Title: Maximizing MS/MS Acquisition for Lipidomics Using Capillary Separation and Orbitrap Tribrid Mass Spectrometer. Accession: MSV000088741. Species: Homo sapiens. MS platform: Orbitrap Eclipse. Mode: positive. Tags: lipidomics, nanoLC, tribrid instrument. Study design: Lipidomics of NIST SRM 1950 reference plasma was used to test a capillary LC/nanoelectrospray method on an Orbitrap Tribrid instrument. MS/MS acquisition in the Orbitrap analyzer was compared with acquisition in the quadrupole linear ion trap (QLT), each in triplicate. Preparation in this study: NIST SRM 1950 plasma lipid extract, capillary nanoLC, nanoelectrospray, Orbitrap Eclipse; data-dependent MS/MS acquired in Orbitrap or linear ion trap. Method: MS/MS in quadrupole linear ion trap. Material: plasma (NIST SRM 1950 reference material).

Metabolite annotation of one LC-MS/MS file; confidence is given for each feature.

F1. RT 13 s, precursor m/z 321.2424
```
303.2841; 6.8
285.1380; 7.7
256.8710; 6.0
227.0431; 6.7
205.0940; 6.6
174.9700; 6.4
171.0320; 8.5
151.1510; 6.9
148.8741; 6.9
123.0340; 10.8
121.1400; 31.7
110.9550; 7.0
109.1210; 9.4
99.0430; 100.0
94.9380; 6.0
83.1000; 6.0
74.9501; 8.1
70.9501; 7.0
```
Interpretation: The ion is C20H33O3+. (p = 0.91).
Peak formulas, by exact mass: 99.0430 C5H7O2+

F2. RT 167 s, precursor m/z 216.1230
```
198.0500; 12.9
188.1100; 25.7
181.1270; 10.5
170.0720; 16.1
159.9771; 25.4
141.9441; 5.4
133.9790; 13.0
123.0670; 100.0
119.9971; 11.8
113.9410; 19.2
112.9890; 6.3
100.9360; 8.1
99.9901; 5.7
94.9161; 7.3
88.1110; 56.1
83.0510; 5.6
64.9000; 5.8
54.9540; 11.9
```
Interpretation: The ion is C10H18NO4+. (p = 0.92).
Peak formulas, by exact mass: 88.1110 C5H14N+; 123.0670 C7H9NO+•

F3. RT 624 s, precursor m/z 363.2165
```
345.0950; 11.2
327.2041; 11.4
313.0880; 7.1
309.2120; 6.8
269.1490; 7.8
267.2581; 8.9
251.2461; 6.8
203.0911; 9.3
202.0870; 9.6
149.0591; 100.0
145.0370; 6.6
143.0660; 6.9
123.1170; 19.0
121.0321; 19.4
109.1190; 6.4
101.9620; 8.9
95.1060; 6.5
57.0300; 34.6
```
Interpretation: The ion is C21H31O5+. (p = 0.93).
Peak formulas, by exact mass: 123.1170 C9H15+; 149.0591 C9H9O2+; 203.0911 C9H15O5+

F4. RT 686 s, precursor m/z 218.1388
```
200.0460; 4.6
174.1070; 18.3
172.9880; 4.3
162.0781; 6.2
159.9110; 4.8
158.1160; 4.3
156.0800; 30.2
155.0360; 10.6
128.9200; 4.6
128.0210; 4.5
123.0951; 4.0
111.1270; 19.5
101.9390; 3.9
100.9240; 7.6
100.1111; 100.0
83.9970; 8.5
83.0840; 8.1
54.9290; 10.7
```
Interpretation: The ion is C10H20NO4+. (p = 0.98).
Peak formulas, by exact mass: 100.1111 C6H14N+

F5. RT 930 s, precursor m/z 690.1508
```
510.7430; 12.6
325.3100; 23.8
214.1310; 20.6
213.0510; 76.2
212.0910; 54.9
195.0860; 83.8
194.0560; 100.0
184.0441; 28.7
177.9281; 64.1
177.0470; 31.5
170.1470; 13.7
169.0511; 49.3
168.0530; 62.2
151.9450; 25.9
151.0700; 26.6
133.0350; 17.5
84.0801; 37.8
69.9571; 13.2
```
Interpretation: Formula only (level 4): C29H30BrF2N7O6, [M+H]+.
Peak formulas, by exact mass: 84.0801 C5H10N+; 151.0700 C4H11N2O4+; 177.0470 C6H7F2N2O2+; 195.0860 C7H15O6+; 212.0910 C10H14NO4+; 214.1310 C5H17FN5O3+

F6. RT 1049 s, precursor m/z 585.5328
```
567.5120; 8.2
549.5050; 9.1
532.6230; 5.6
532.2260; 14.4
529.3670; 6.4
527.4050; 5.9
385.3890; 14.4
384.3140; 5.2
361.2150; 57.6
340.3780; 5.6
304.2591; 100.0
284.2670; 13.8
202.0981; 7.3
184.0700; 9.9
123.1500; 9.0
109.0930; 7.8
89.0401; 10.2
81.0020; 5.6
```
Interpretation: The ion is C36H70N2NaO2+. This ion alone may not settle the call. (p = 0.96).
Peak formulas, by exact mass: 304.2591 C18H35NNaO+

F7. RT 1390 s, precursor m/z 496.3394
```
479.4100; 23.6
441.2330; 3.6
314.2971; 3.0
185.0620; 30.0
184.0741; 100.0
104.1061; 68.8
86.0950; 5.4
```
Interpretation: [M+H]+ of LPC 16:0, C24H50NO7P (rule-based lipid annotation). The spectrum gives chain length, not branching or attachment site.
Peak formulas, by exact mass: 104.1061 C5H14NO+

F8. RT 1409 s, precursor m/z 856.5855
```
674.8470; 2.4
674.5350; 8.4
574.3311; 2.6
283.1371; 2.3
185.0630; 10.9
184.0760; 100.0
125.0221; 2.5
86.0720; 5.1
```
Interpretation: The ion is C50H83NO8P+. (p = 0.98).
Peak formulas, by exact mass: 184.0760 C12H10NO+
